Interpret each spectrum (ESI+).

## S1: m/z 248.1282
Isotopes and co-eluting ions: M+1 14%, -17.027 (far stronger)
strong (>30%): 185.096 [C13H13O+ (CH5NO2 lost)] 231.102 [C14H15O3+ (NH3 lost)]
medium (5-30%): 80.948 142.980 185.910 185.999 202.896 216.012 220.908 234.015
weak (<5%): 55.935 71.930 72.938 84.960 99.080 128.963 132.960 156.891 158.976 159.067 170.959 174.901 175.977 185.132 188.966 217.993 231.149 233.974
Call: Likely formula C14H14O3 ([M+NH4]+, ion C14H18NO3+). Likely class: Naphthalenes. Estimated probability 0.98. RT 11.8 min. Energy setting: 32.

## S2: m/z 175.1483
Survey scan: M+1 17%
strong (>30%): 175.148 [precursor]
medium (5-30%): 81.070 [C6H9+ (C7H10 lost)] 91.054 [C7H7+ (C6H12 lost)] 93.070 [C7H9+ (C6H10 lost)] 95.086 [C7H11+ (C6H8 lost)] 98.960 105.070 [C8H9+ (C5H10 lost)] 119.086 [C9H11+ (C4H8 lost)] 133.101 [C10H13+ (C3H6 lost)] 147.117 [C11H15+ (C2H4 lost)] 161.010
weak (<5%): 67.054 [C5H7+] 79.054 [C6H7+ (C7H12 lost)] 82.941 84.944 84.959 107.086 [C8H11+ (C5H8 lost)] 109.101 [C8H13+ (C5H6 lost)] 121.101 [C9H13+ (C4H6 lost)] 131.086 132.978 133.078 142.949 143.000 146.994 158.993 160.965 173.132
Call: Ion formula C13H19+; adduct and structure open. Estimated probability 1.00. RT 11.9 min. Energy setting: 32.
Structure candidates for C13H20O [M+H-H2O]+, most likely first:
2,5,5-trimethyl-1,3,6,7-tetrahydronaphthalen-2-ol, CC1(O)CC=C2C(=CCCC2(C)C)C1 12%
CC1=CC2=CC(O)CC(C)(C)C2CC1 (in silico) 3%
none of these 85%

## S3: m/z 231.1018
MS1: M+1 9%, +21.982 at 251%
strong (>30%): 185.096 [C13H13O+ (CH2O2 lost)]
medium (5-30%): 170.073 186.100 231.101 [precursor]
Call: Ion formula C14H15O3+; adduct and structure open. Likely class: Naphthalenes. Estimated probability 1.00. RT 11.8 min. Energy setting: 32.

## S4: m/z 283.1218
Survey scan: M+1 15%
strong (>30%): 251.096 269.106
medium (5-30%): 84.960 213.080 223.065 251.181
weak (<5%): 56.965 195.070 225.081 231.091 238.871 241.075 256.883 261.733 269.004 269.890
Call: Unassigned. RT 11.8 min. Energy setting: 32.

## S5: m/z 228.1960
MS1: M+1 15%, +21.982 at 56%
strong (>30%): 81.070 [C6H9+] 83.086 [C6H11+] 95.086 [C7H11+] 97.101 [C7H13+] 109.101 [C8H13+] 175.148 [C13H19+ (2 H2O + NH3 lost)] 193.159 [C13H21O+ (H2O + NH3 lost)]
medium (5-30%): 55.055 [C4H7+] 67.054 [C5H7+] 69.070 [C5H9+] 85.065 [C5H9O+] 93.070 [C7H9+] 97.065 [C6H9O+] 107.086 [C8H11+] 111.081 [C7H11O+] 111.117 [C8H15+] 119.085 [C9H11+] 121.101 [C9H13+] 123.117 [C9H15+] 133.102 [C10H13+ (C3H13NO2 lost)] 135.118 [C10H15+ (C3H11NO2 lost)] 137.097 147.118 [C11H15+ (C2H11NO2 lost)] 149.134 [C11H17+ (C2H9NO2 lost)] 151.148 [C11H19+ (C2H7NO2 lost)] 210.187 211.169 [C13H23O2+ (NH3 lost)] 228.195 [precursor]
Call: Ion formula C13H26NO2+; adduct and structure open. Likely class: Fatty Acyls. Estimated probability 1.00. RT 11.9 min. Energy setting: 32.

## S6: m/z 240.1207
strong (>30%): 240.121 [precursor]
medium (5-30%): 105.034 [C7H5O+] 140.068 [C5H11NNaO2+] 181.086 [C10H13O3+ (H6NNaO lost)]
weak (<5%): 60.027 72.936 104.964 180.177 181.917 184.060 199.930 211.985 223.097 225.995 226.049 226.182
Call: Likely formula C10H19NO4 ([M+Na]+, ion C10H19NNaO4+). Estimated probability 0.95. RT 11.8 min. Energy setting: 32.

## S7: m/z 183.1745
strong (>30%): 67.054 [C5H7+] 81.070 [C6H9+] 83.086 [C6H11+] 95.086 [C7H11+ (C5H12O lost)] 98.984 109.101 [C8H13+ (C4H10O lost)] 127.016
medium (5-30%): 55.055 [C4H7+] 69.070 [C5H9+] 72.937 84.960 85.065 [C5H9O+ (C7H14 lost)] 86.954 89.940 90.904 90.949 97.101 [C7H13+ (C5H10O lost)] 102.948 103.949 104.963 105.033 105.965 123.080 123.117 [C9H15+ (C3H8O lost)] 132.959 155.048 168.930 183.176 [precursor]
Call: Likely formula C12H22O ([M+H]+, ion C12H23O+). Estimated probability 0.94. RT 11.9 min. Energy setting: 32.

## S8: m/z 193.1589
strong (>30%): 175.148 [C13H19+ (H2O lost)] 193.159 [precursor]
medium (5-30%): 67.054 [C5H7+] 72.937 81.070 [C6H9+] 84.960 91.054 [C7H7+] 93.070 [C7H9+] 95.086 [C7H11+ (C6H10O lost)] 105.070 [C8H9+ (C5H12O lost)] 107.086 [C8H11+ (C5H10O lost)] 109.101 [C8H13+ (C5H8O lost)] 115.007 116.963 119.086 [C9H11+ (C4H10O lost)] 121.101 [C9H13+ (C4H8O lost)] 132.958 133.018 133.102 [C10H13+ (C3H8O lost)] 135.117 [C10H15+ (C3H6O lost)] 146.968 147.117 [C11H15+ (C2H6O lost)] 149.133 [C11H17+ (C2H4O lost)] 160.951 161.012 179.023
weak (<5%): 97.065 [C6H9O+ (C7H12 lost)] 128.957
Call: Ion formula C13H21O+; adduct and structure open. May be an in-source fragment. Estimated probability 0.94. RT 11.9 min. Energy setting: 32.

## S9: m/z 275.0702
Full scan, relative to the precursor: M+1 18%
strong (>30%): 275.070 [precursor]
medium (5-30%): 203.086 [C16H11+ (C2O3 lost)] 231.081 [C17H11O+ (CO2 lost)]
weak (<5%): 56.048 84.960 105.034 [C7H5O+] 190.897 191.084 202.076 202.875 205.066 [C15H9O+ (C3H2O2 lost)] 206.889 215.100 219.084 220.881 222.880 229.067 230.074 233.060 [C16H9O2+ (C2H2O lost)] 247.073 257.063 260.903 261.041 261.103
Call: Ion formula C18H11O3+; adduct and structure open. Estimated probability 0.97. RT 12.0 min. Energy setting: 32.
Structure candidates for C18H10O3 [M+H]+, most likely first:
O=C1OC(=O)c2ccc(-c3ccccc3)c3cccc1c23 28%
4-Phenyl-1H,3H-naphtho[1,8-cd]pyran-1,3-dione, O=C1OC(=O)c2c(-c3ccccc3)ccc3cccc1c23 5%
none of these 67%

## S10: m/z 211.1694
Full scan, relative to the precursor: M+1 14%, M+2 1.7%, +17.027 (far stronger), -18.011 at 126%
strong (>30%): 81.070 [C6H9+] 83.086 [C6H11+] 95.086 [C7H11+] 109.101 [C8H13+] 119.086 133.101 [C10H13+ (C3H10O2 lost)] 175.148 [C13H19+ (2 H2O lost)] 193.159 [C13H21O+ (H2O lost)] 211.170 [precursor]
medium (5-30%): 55.054 [C4H7+] 67.054 [C5H7+] 69.070 [C5H9+] 71.049 [C4H7O+] 85.065 [C5H9O+] 91.054 [C7H7+] 93.070 [C7H9+] 97.065 [C6H9O+] 97.101 [C7H13+] 105.070 [C8H9+] 107.086 [C8H11+] 111.081 [C7H11O+] 121.101 [C9H13+ (C4H10O2 lost)] 123.081 [C8H11O+ (C5H12O lost)] 135.116 [C10H15+ (C3H8O2 lost)] 137.097 [C9H13O+ (C4H10O lost)] 147.117 [C11H15+ (C2H8O2 lost)] 149.132 [C11H17+ (C2H6O2 lost)] 151.148 [C11H19+ (C2H4O2 lost)]
Call: Ion formula C13H23O2+; adduct and structure open. Estimated probability 1.00. RT 11.9 min. Energy setting: 32.

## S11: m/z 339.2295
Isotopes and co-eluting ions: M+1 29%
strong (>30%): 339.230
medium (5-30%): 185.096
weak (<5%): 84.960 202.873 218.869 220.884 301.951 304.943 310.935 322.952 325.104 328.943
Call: Unassigned. RT 11.9 min. Energy setting: 32.

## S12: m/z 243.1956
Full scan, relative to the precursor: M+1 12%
strong (>30%): 81.070 [C6H9+] 83.085 [C6H11+] 95.086 [C7H11+] 109.101 [C8H13+] 175.148 [C13H19+ (CH8O3 lost)] 193.159 [C13H21O+ (CH6O2 lost)]
medium (5-30%): 55.055 [C4H7+] 67.054 [C5H7+] 69.070 [C5H9+] 85.065 [C5H9O+] 91.055 [C7H7+] 93.070 [C7H9+] 97.065 [C6H9O+] 97.101 [C7H13+] 105.070 [C8H9+] 107.085 [C8H11+] 111.081 [C7H11O+] 119.086 [C9H11+] 123.117 [C9H15+] 133.102 [C10H13+] 135.117 137.096 147.117 [C11H15+ (C3H12O3 lost)] 149.133 [C11H17+ (C3H10O3 lost)] 151.149 [C11H19+ (C3H8O3 lost)] 196.921 211.169 [C13H23O2+ (CH4O lost)] 229.076
Call: Ion formula C14H27O3+; adduct and structure open. Estimated probability 0.99. RT 11.9 min. Energy setting: 32.

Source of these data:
Species: Homo sapiens
MS platform: Thermo Q Exactive HF-X Orbitrap
Preparation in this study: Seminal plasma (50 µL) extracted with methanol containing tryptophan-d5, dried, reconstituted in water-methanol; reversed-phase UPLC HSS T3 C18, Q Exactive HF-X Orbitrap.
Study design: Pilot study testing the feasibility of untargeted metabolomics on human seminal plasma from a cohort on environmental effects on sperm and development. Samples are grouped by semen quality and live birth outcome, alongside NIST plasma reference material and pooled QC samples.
Run type: standard
Material: NIST SRM 1950 blood plasma
Sample: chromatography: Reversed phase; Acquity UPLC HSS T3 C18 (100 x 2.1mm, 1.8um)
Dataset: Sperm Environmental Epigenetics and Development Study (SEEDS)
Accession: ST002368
